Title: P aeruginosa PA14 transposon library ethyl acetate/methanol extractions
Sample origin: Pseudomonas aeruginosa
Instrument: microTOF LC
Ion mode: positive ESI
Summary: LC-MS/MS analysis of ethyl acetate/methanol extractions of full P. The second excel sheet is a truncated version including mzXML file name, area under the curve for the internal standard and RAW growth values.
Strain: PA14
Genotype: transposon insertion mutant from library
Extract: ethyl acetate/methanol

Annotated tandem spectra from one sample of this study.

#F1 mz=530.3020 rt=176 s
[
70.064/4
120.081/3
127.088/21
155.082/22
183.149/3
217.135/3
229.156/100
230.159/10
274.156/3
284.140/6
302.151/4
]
C27H40N5O6+; most likely C27H39N5O6 as [M+H]+. No structure assigned. (p = 0.99).
Ranked candidates for C27H39N5O6 [M+H]+: CCC(C)C(NC(=O)C1CCCN1C(=O)C(Cc1ccccc1)NC(=O)C1CCCN1C(=O)CN)C(=O)O 49% | CC(C)CC(NC(=O)C1CCCN1C(=O)C(Cc1ccccc1)NC(=O)C1CCCN1C(=O)CN)C(=O)O 21% | other 30%
Annotated peaks: 127.088 = C6H11N2O+ | 155.082 = C7H11N2O2+ | 229.156 = C11H21N2O3+ | 284.140 = C16H18N3O2+

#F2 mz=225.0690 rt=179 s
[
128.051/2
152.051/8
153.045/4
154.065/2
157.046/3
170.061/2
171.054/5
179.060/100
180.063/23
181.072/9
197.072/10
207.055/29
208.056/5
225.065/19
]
Best structure, with high confidence: phenazine-1-carboxylic acid, O=C(O)c1cccc2nc3ccccc3nc12 (C13H8N2O2, [M+H]+). Likely class: Diazanaphthalenes. (p = 0.94).
Ranked candidates for C13H8N2O2 [M+H]+: phenazine-1-carboxylic acid, O=C(O)c1cccc2nc3ccccc3nc12 94% | other 6%
Annotated peaks: 152.051 = C11H6N+ (C2H3NO2 lost) | 171.054 = C10H7N2O+ (C3H2O lost) | 179.060 = C12H7N2+ (CH2O2 lost) | 197.072 = C12H9N2O+ (CO lost) | 207.055 = C13H7N2O+ (H2O lost) | 225.065 = precursor

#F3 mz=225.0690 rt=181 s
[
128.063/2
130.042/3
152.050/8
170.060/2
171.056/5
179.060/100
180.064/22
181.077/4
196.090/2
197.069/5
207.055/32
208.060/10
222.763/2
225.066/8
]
Best structure, with high confidence: phenazine-1-carboxylic acid, O=C(O)c1cccc2nc3ccccc3nc12 (C13H8N2O2, [M+H]+). Likely class: Diazanaphthalenes. (p = 0.98).
Ranked candidates for C13H8N2O2 [M+H]+: phenazine-1-carboxylic acid, O=C(O)c1cccc2nc3ccccc3nc12 98% | other 2%
Annotated peaks: 152.050 = C11H6N+ (C2H3NO2 lost) | 171.056 = C10H7N2O+ (C3H2O lost) | 179.060 = C12H7N2+ (CH2O2 lost) | 181.077 = C12H9N2+ (CO2 lost) | 197.069 = C12H9N2O+ (CO lost) | 207.055 = C13H7N2O+ (H2O lost) | 225.066 = precursor

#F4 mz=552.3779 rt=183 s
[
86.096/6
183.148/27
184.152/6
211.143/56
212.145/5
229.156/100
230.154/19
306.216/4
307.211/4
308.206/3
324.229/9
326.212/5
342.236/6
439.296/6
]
C28H50N5O6+; most likely C28H49N5O6 as [M+H]+. No structure assigned. (p = 0.94).
Ranked candidates for C28H49N5O6 [M+H]+: CC(C)CC(N)C(=O)N1CCCC1C(=O)NC(CC(C)C)C(=O)N1CCCC1C(=O)NC(CC(C)C)C(=O)O 33% | CCC(C)C(N)C(=O)N1CCCC1C(=O)NC(C(=O)N1CCCC1C(=O)NC(C(=O)O)C(C)CC)C(C)CC (in silico) 10% | other 57%
Annotated peaks: 86.096 = C5H12N+ | 183.148 = C10H19N2O+ | 211.143 = C11H19N2O2+ | 230.154 = C15H20NO+ | 324.229 = C17H30N3O3+

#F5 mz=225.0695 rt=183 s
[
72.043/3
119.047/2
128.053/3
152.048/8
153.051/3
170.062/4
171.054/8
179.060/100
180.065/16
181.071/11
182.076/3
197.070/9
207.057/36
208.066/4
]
Best structure, with high confidence: phenazine-1-carboxylic acid, O=C(O)c1cccc2nc3ccccc3nc12 (C13H8N2O2, [M+H]+). Likely class: Diazanaphthalenes. (p = 0.94).
Ranked candidates for C13H8N2O2 [M+H]+: phenazine-1-carboxylic acid, O=C(O)c1cccc2nc3ccccc3nc12 94% | other 6%
Annotated peaks: 152.048 = C11H6N+ (C2H3NO2 lost) | 170.062 = C11H8NO+ (C2HNO lost) | 171.054 = C10H7N2O+ (C3H2O lost) | 179.060 = C12H7N2+ (CH2O2 lost) | 197.070 = C12H9N2O+ (CO lost) | 207.057 = C13H7N2O+ (H2O lost)

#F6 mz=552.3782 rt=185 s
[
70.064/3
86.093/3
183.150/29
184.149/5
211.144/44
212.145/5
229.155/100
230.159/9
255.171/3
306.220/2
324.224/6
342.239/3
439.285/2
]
C28H50N5O6+; most likely C28H49N5O6 as [M+H]+. No structure assigned. (p = 0.98).
Ranked candidates for C28H49N5O6 [M+H]+: CC(C)CC(N)C(=O)N1CCCC1C(=O)NC(CC(C)C)C(=O)N1CCCC1C(=O)NC(CC(C)C)C(=O)O 33% | CCC(C)C(N)C(=O)N1CCCC1C(=O)NC(C(=O)N1CCCC1C(=O)NC(C(=O)O)C(C)CC)C(C)CC (in silico) 10% | other 57%
Annotated peaks: 183.150 = C10H19N2O+ | 211.144 = C11H19N2O2+ | 229.155 = C11H21N2O3+

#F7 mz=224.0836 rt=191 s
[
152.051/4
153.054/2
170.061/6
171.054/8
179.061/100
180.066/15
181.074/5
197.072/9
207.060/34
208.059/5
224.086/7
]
Best structure, with high confidence: phenazine-1-carboxamide, NC(=O)c1cccc2nc3ccccc3nc12 (C13H9N3O, [M+H]+). (p = 0.96).
Ranked candidates for C13H9N3O [M+H]+: phenazine-1-carboxamide, NC(=O)c1cccc2nc3ccccc3nc12 96% | other 4%
Annotated peaks: 170.061 = C11H8NO+ (C2H2N2 lost) | 171.054 = C10H7N2O+ (C3H3N lost) | 179.061 = C12H7N2+ (CH3NO lost) | 181.074 = C12H9N2+ (HNCO lost) | 197.072 = C12H9N2O+ (HCN lost)

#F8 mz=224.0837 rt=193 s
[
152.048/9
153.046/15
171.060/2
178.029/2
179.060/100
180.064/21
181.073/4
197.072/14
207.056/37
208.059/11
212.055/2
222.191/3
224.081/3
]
Best structure, with high confidence: phenazine-1-carboxamide, NC(=O)c1cccc2nc3ccccc3nc12 (C13H9N3O, [M+H]+). Likely class: Diazanaphthalenes. (p = 0.95).
Ranked candidates for C13H9N3O [M+H]+: phenazine-1-carboxamide, NC(=O)c1cccc2nc3ccccc3nc12 95% | other 5%
Annotated peaks: 152.048 = C11H6N+ (C2H4N2O lost) | 179.060 = C12H7N2+ (CH3NO lost) | 197.072 = C12H9N2O+ (HCN lost) | 207.056 = C13H7N2O+ (NH3 lost) | 224.081 = precursor

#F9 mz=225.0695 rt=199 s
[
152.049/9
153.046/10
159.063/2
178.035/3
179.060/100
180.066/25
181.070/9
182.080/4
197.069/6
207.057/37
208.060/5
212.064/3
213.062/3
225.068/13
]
Best structure, with high confidence: phenazine-1-carboxylic acid, O=C(O)c1cccc2nc3ccccc3nc12 (C13H8N2O2, [M+H]+). (p = 0.99).
Ranked candidates for C13H8N2O2 [M+H]+: phenazine-1-carboxylic acid, O=C(O)c1cccc2nc3ccccc3nc12 99% | other 1%
Annotated peaks: 152.049 = C11H6N+ (C2H3NO2 lost) | 179.060 = C12H7N2+ (CH2O2 lost) | 197.069 = C12H9N2O+ (CO lost) | 207.057 = C13H7N2O+ (H2O lost) | 225.068 = precursor

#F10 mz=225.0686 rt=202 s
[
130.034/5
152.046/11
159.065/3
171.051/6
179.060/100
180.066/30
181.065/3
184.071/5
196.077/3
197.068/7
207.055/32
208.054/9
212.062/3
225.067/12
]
Best structure, with high confidence: phenazine-1-carboxylic acid, O=C(O)c1cccc2nc3ccccc3nc12 (C13H8N2O2, [M+H]+). Likely class: Diazanaphthalenes. (p = 0.97).
Ranked candidates for C13H8N2O2 [M+H]+: phenazine-1-carboxylic acid, O=C(O)c1cccc2nc3ccccc3nc12 97% | other 3%
Annotated peaks: 179.060 = C12H7N2+ (CH2O2 lost) | 207.055 = C13H7N2O+ (H2O lost) | 225.067 = precursor

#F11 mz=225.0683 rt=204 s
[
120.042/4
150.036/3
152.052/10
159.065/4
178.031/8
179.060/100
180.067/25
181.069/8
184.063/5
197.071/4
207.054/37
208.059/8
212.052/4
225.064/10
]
Best structure, with high confidence: phenazine-1-carboxylic acid, O=C(O)c1cccc2nc3ccccc3nc12 (C13H8N2O2, [M+H]+). (p = 0.93).
Ranked candidates for C13H8N2O2 [M+H]+: phenazine-1-carboxylic acid, O=C(O)c1cccc2nc3ccccc3nc12 93% | other 7%
Annotated peaks: 179.060 = C12H7N2+ (CH2O2 lost) | 197.071 = C12H9N2O+ (CO lost) | 207.054 = C13H7N2O+ (H2O lost) | 225.064 = precursor

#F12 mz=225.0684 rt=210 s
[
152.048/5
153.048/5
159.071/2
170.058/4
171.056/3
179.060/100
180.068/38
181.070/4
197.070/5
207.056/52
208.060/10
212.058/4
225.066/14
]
Best structure, with high confidence: phenazine-1-carboxylic acid, O=C(O)c1cccc2nc3ccccc3nc12 (C13H8N2O2, [M+H]+). (p = 0.95).
Ranked candidates for C13H8N2O2 [M+H]+: phenazine-1-carboxylic acid, O=C(O)c1cccc2nc3ccccc3nc12 95% | other 5%
Annotated peaks: 152.048 = C11H6N+ (C2H3NO2 lost) | 170.058 = C11H8NO+ (C2HNO lost) | 179.060 = C12H7N2+ (CH2O2 lost) | 197.070 = C12H9N2O+ (CO lost) | 207.056 = C13H7N2O+ (H2O lost) | 225.066 = precursor

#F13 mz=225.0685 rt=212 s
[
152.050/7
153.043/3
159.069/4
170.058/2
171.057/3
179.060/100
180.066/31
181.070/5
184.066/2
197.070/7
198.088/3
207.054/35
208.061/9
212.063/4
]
Best structure, with high confidence: phenazine-1-carboxylic acid, O=C(O)c1cccc2nc3ccccc3nc12 (C13H8N2O2, [M+H]+). (p = 0.99).
Ranked candidates for C13H8N2O2 [M+H]+: phenazine-1-carboxylic acid, O=C(O)c1cccc2nc3ccccc3nc12 99% | other 1%
Annotated peaks: 152.050 = C11H6N+ (C2H3NO2 lost) | 179.060 = C12H7N2+ (CH2O2 lost) | 197.070 = C12H9N2O+ (CO lost) | 207.054 = C13H7N2O+ (H2O lost)

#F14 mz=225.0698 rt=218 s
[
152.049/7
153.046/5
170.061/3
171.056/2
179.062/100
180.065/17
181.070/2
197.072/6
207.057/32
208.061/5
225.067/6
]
Best structure, with high confidence: phenazine-1-carboxylic acid, O=C(O)c1cccc2nc3ccccc3nc12 (C13H8N2O2, [M+H]+). (p = 0.96).
Ranked candidates for C13H8N2O2 [M+H]+: phenazine-1-carboxylic acid, O=C(O)c1cccc2nc3ccccc3nc12 96% | other 4%
Annotated peaks: 152.049 = C11H6N+ (C2H3NO2 lost) | 179.062 = C12H7N2+ (CH2O2 lost) | 197.072 = C12H9N2O+ (CO lost) | 207.057 = C13H7N2O+ (H2O lost) | 225.067 = precursor

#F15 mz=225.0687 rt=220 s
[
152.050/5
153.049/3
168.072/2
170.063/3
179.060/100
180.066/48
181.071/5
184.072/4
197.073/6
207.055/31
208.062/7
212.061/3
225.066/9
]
Best structure, with high confidence: phenazine-1-carboxylic acid, O=C(O)c1cccc2nc3ccccc3nc12 (C13H8N2O2, [M+H]+). (p = 0.94).
Ranked candidates for C13H8N2O2 [M+H]+: phenazine-1-carboxylic acid, O=C(O)c1cccc2nc3ccccc3nc12 94% | other 6%
Annotated peaks: 152.050 = C11H6N+ (C2H3NO2 lost) | 179.060 = C12H7N2+ (CH2O2 lost) | 197.073 = C12H9N2O+ (CO lost) | 207.055 = C13H7N2O+ (H2O lost) | 225.066 = precursor

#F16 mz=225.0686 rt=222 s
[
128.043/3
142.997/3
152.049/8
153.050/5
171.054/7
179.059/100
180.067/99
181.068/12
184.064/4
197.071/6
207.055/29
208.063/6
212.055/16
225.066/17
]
Best structure, with high confidence: phenazine-1-carboxylic acid, O=C(O)c1cccc2nc3ccccc3nc12 (C13H8N2O2, [M+H]+). Likely class: Diazanaphthalenes. (p = 0.96).
Ranked candidates for C13H8N2O2 [M+H]+: phenazine-1-carboxylic acid, O=C(O)c1cccc2nc3ccccc3nc12 96% | other 4%
Annotated peaks: 152.049 = C11H6N+ (C2H3NO2 lost) | 171.054 = C10H7N2O+ (C3H2O lost) | 179.059 = C12H7N2+ (CH2O2 lost) | 197.071 = C12H9N2O+ (CO lost) | 207.055 = C13H7N2O+ (H2O lost) | 225.066 = precursor

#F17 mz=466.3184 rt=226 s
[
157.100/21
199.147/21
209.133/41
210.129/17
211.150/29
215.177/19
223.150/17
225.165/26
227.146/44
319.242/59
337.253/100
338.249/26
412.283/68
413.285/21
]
[M+H]+ of C26H43NO6: glycocholic acid, CC(CCC(=O)NCC(=O)O)C1CCC2C3C(O)CC4CC(O)CCC4(C)C3CC(O)C12C, or an isomer much like it. (p = 0.99).
Ranked candidates for C26H43NO6 [M+H]+: glycocholic acid, CC(CCC(=O)NCC(=O)O)C1CCC2C3C(O)CC4CC(O)CCC4(C)C3CC(O)C12C 48% | CC(CCC(=O)NCC(=O)O)C1CCC2C3(O)CCC4CC(O)CCC4(C)C3CC(O)C12C 10% | other 42%
Annotated peaks: 157.100 = C12H13+ | 199.147 = C15H19+ | 209.133 = C16H17+ | 210.129 = C15H16N+ | 211.150 = C16H19+ | 215.177 = C16H23+ | 223.150 = C17H19+ | 225.165 = C17H21+ | 319.242 = C24H31+ (C2H13NO6 lost) | 337.253 = C24H33O+ (C2H11NO5 lost) | 338.249 = C23H32NO+ (C3H12O5 lost) | 412.283 = C26H38NO3+ (3 H2O lost)

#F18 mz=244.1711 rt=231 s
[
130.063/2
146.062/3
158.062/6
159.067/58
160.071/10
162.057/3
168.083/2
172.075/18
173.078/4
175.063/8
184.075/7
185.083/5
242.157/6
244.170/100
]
Best structure, with high confidence: HHQ, CCCCCCCc1cc(=O)c2ccccc2[nH]1 (C16H21NO, [M+H]+). Likely class: Quinolines and derivatives. (p = 0.94).
Ranked candidates for C16H21NO [M+H]+: HHQ, CCCCCCCc1cc(=O)c2ccccc2[nH]1 94% | other 6%
Annotated peaks: 146.062 = C9H8NO+ (*c1cc(=O)c2ccccc2[nH]1) | 172.075 = C11H10NO+ (*CCc1cc(=O)c2ccccc2[nH]1) | 244.170 = precursor

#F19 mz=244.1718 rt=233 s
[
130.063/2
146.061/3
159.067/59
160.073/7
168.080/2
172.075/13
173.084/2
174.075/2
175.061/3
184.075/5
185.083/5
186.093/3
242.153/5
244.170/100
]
Best structure, with high confidence: HHQ, CCCCCCCc1cc(=O)c2ccccc2[nH]1 (C16H21NO, [M+H]+). (p = 0.96).
Ranked candidates for C16H21NO [M+H]+: HHQ, CCCCCCCc1cc(=O)c2ccccc2[nH]1 96% | other 4%
Annotated peaks: 146.061 = C9H8NO+ (*c1cc(=O)c2ccccc2[nH]1) | 172.075 = C11H10NO+ (*CCc1cc(=O)c2ccccc2[nH]1) | 186.093 = C12H12NO+ (*CCCc1cc(=O)c2ccccc2[nH]1) | 244.170 = precursor

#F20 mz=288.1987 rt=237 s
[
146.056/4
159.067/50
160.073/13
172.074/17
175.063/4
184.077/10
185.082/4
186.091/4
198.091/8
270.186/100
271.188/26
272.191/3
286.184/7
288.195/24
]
Composition C18H26NO2+; not identified further. (p = 1.00).
Annotated peaks: 186.091 = C12H12NO+ (C6H14O lost) | 270.186 = C18H24NO+ (H2O lost) | 288.195 = precursor

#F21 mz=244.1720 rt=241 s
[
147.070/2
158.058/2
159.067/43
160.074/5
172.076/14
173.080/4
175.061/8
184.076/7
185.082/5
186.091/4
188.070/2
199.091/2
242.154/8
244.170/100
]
Best structure, with high confidence: HHQ, CCCCCCCc1cc(=O)c2ccccc2[nH]1 (C16H21NO, [M+H]+). (p = 0.94).
Ranked candidates for C16H21NO [M+H]+: HHQ, CCCCCCCc1cc(=O)c2ccccc2[nH]1 94% | other 6%
Annotated peaks: 158.058 = C10H8NO+ (*Cc1cc(=O)c2ccccc2[nH]1) | 160.074 = C10H10NO+ (*Cc1cc(=O)c2ccccc2[nH]1) | 172.076 = C11H10NO+ (*CCc1cc(=O)c2ccccc2[nH]1) | 186.091 = C12H12NO+ (*CCCc1cc(=O)c2ccccc2[nH]1) | 244.170 = precursor

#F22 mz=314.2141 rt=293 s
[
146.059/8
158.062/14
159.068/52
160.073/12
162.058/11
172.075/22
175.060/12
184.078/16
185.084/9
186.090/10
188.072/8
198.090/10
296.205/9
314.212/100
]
C20H28NO2+; most likely C20H27NO2 as [M+H]+. No structure assigned. Likely class: Quinolines and derivatives. (p = 0.91).
Ranked candidates for C20H27NO2 [M+H]+: 2-((Z)-undec-4'-enyl)-4-hydroxyquinoline N-oxide, CCCCCCC=CCCCc1cc(O)c2ccccc2[n+]1[O-] 30% | other 70%
Annotated peaks: 146.059 = C9H8NO+ (C11H20O lost) | 158.062 = C10H8NO+ (C10H20O lost) | 172.075 = C11H10NO+ (C9H18O lost) | 184.078 = C12H10NO+ (C8H18O lost) | 186.090 = C12H12NO+ (C8H16O lost) | 188.072 = C11H10NO2+ (C9H18 lost) | 198.090 = C13H12NO+ (C7H16O lost) | 314.212 = precursor

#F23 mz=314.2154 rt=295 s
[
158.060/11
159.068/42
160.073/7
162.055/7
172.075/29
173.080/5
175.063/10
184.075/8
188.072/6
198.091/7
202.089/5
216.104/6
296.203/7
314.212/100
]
C20H28NO2+; most likely C20H27NO2 as [M+H]+. No structure assigned. (p = 0.92).
Ranked candidates for C20H27NO2 [M+H]+: 2-((Z)-undec-4'-enyl)-4-hydroxyquinoline N-oxide, CCCCCCC=CCCCc1cc(O)c2ccccc2[n+]1[O-] 30% | other 70%
Annotated peaks: 158.060 = C10H8NO+ (C10H20O lost) | 162.055 = C9H8NO2+ (C11H20 lost) | 172.075 = C11H10NO+ (C9H18O lost) | 184.075 = C12H10NO+ (C8H18O lost) | 188.072 = C11H10NO2+ (C9H18 lost) | 198.091 = C13H12NO+ (C7H16O lost) | 216.104 = C13H14NO2+ (C7H14 lost) | 296.203 = C20H26NO+ (H2O lost) | 314.212 = precursor

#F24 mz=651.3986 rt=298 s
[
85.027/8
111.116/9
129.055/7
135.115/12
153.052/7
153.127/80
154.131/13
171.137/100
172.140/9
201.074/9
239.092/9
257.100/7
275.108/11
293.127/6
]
C32H59O13+; most likely C32H58O13 as [M+H]+. No structure assigned. Likely class: Fatty Acyls. (p = 0.97).
Ranked candidates for C32H58O13 [M+H]+: Rha-Rha-C10-C10, CCCCCCCC(CC(=O)O)OC(=O)CC(CCCCCCC)OC1OC(C)C(O)C(O)C1OC1OC(C)C(O)C(O)C1O 49% | CCCCCCCC(CC(=O)O)OC(=O)CC(CCCCCCC)OC1OC(C)C(O)C(OC2OC(C)C(O)C(O)C2O)C1O 10% | other 41%
Annotated peaks: 85.027 = C4H5O2+ | 111.116 = C8H15+ | 129.055 = C6H9O3+ | 135.115 = C10H15+ | 153.127 = C10H17O+ | 171.137 = C10H19O2+ | 201.074 = C9H13O5+ | 239.092 = C12H15O5+ | 257.100 = C12H17O6+ | 275.108 = C19H15O2+

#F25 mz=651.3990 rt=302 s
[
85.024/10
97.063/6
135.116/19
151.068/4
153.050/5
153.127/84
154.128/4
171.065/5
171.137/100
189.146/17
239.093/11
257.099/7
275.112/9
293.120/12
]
Composition C32H59O13+; not identified further. (p = 1.00).
Annotated peaks: 97.063 = C6H9O+ | 135.116 = C10H15+ | 153.127 = C10H17O+ | 171.065 = C8H11O4+ | 171.137 = C10H19O2+ | 189.146 = C10H21O3+ | 239.093 = C12H15O5+ | 257.099 = C19H13O+ | 275.112 = C12H19O7+

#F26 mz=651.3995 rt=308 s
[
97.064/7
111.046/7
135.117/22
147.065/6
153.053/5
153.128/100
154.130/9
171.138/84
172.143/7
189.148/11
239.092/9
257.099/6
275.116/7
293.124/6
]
Composition C32H59O13+; not identified further. Likely class: Fatty Acyls. (p = 1.00).
Annotated peaks: 97.064 = C6H9O+ | 135.117 = C10H15+ | 147.065 = C6H11O4+ | 153.053 = C8H9O3+ | 153.128 = C10H17O+ | 171.138 = C10H19O2+ | 189.148 = C10H21O3+ | 239.092 = C12H15O5+ | 257.099 = C12H17O6+ | 275.116 = C12H19O7+ | 293.124 = C12H21O8+

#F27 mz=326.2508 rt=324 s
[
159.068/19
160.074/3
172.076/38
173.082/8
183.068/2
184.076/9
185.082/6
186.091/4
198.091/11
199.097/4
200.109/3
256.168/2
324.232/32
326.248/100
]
C22H32NO+; most likely C22H31NO as [M+H]+. No structure assigned. (p = 0.95).
Ranked candidates for C22H31NO [M+H]+: 2-[(E)-tridec-4-enyl]-1H-quinolin-4-one, CCCCCCCCC=CCCCc1cc(=O)c2ccccc2[nH]1 30% | other 70%
Annotated peaks: 172.076 = C11H10NO+ (C11H22 lost) | 184.076 = C12H10NO+ (C10H22 lost) | 186.091 = C12H12NO+ (C10H20 lost) | 198.091 = C13H12NO+ (C9H20 lost) | 200.109 = C13H14NO+ (C9H18 lost) | 256.168 = C17H22NO+ (C5H10 lost) | 326.248 = precursor

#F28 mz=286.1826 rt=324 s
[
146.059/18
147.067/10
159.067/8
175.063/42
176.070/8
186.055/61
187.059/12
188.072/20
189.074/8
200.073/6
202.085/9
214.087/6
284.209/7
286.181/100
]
C18H24NO2+; most likely C18H23NO2 as [M+H]+. No structure assigned. (p = 0.93).
Ranked candidates for C18H23NO2 [M+H]+: 1-hydroxy-2-(non-1-en-1-yl)quinolin-4-one, CCCCCCCC=Cc1cc(=O)c2ccccc2n1O 30% | CCCCCCCC=Cc1[nH]c2ccccc2c(=O)c1O (in silico) 12% | other 58%
Annotated peaks: 146.059 = C9H8NO+ (C9H16O lost) | 176.070 = C10H10NO2+ (C8H14 lost) | 186.055 = C11H8NO2+ (C7H16 lost) | 188.072 = C11H10NO2+ (C7H14 lost) | 202.085 = C12H12NO2+ (C6H12 lost) | 214.087 = C13H12NO2+ (C5H12 lost) | 286.181 = precursor

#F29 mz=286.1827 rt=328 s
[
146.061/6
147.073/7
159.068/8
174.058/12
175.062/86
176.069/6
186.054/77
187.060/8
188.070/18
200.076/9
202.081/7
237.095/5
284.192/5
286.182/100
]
C18H24NO2+; most likely C18H23NO2 as [M+H]+. No structure assigned. Likely class: Quinolines and derivatives. (p = 0.92).
Ranked candidates for C18H23NO2 [M+H]+: 1-hydroxy-2-(non-1-en-1-yl)quinolin-4-one, CCCCCCCC=Cc1cc(=O)c2ccccc2n1O 30% | CCCCCCCC=Cc1[nH]c2ccccc2c(=O)c1O (in silico) 12% | other 58%
Annotated peaks: 146.061 = C9H8NO+ (C9H16O lost) | 176.069 = C10H10NO2+ (C8H14 lost) | 186.054 = C11H8NO2+ (C7H16 lost) | 188.070 = C11H10NO2+ (C7H14 lost) | 286.182 = precursor

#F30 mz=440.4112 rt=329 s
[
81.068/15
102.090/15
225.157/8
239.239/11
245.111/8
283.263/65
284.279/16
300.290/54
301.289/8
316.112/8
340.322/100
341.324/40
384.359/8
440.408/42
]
C27H54NO3+; most likely C27H53NO3 as [M+H]+. No structure assigned. (p = 0.92).
Ranked candidates for C27H53NO3 [M+H]+: CCCCCCCCCCCCCCCC(=O)OCCN1C(C)(C)CC(O)CC1(C)C (in silico) 21% | other 79%
Annotated peaks: 81.068 = C6H9+ | 102.090 = C5H12NO+ | 239.239 = C16H31O+ | 283.263 = C18H35O2+ (C9H19NO lost) | 300.290 = C18H38NO2+ (C9H16O lost) | 340.322 = C21H42NO2+ (C6H12O lost) | 440.408 = precursor

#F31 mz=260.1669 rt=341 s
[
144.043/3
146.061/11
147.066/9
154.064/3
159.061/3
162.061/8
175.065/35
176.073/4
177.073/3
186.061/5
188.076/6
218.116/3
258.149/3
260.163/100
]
C16H22NO2+; most likely C16H21NO2 as [M+H]+. No structure assigned. (p = 0.91).
Ranked candidates for C16H21NO2 [M+H]+: 2-heptyl-3-hydroxy-4(1H)-Quinolone, CCCCCCCc1nc2ccccc2c(O)c1O 31% | other 69%
Annotated peaks: 144.043 = C9H6NO+ (C7H16O lost) | 146.061 = C9H8NO+ (C7H14O lost) | 218.116 = C13H16NO2+ (C3H6 lost) | 260.163 = precursor

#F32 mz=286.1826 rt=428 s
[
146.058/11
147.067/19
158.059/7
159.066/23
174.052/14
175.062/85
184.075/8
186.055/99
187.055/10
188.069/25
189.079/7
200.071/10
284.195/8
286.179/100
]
C18H24NO2+; most likely C18H23NO2 as [M+H]+. No structure assigned. Likely class: Quinolines and derivatives. (p = 0.96).
Ranked candidates for C18H23NO2 [M+H]+: 1-hydroxy-2-(non-1-en-1-yl)quinolin-4-one, CCCCCCCC=Cc1cc(=O)c2ccccc2n1O 31% | CCCCCCCC=Cc1[nH]c2ccccc2c(=O)c1O (in silico) 9% | other 60%
Annotated peaks: 146.058 = C9H8NO+ (C9H16O lost) | 158.059 = C10H8NO+ (C8H16O lost) | 184.075 = C12H10NO+ (C6H14O lost) | 186.055 = C11H8NO2+ (C7H16 lost) | 188.069 = C11H10NO2+ (C7H14 lost) | 200.071 = C12H10NO2+ (C6H14 lost) | 286.179 = precursor

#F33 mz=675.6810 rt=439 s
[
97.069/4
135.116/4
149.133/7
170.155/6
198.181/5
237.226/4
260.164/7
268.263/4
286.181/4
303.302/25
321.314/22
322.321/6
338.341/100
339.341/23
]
Composition C44H87N2O2+; not identified further. (p = 1.00).
Annotated peaks: 135.116 = C10H15+ | 149.133 = C11H17+ | 170.155 = C10H20NO+ | 268.263 = C17H34NO+ | 321.314 = C22H41O+ | 338.341 = C22H44NO+ | 339.341 = C21H43N2O+
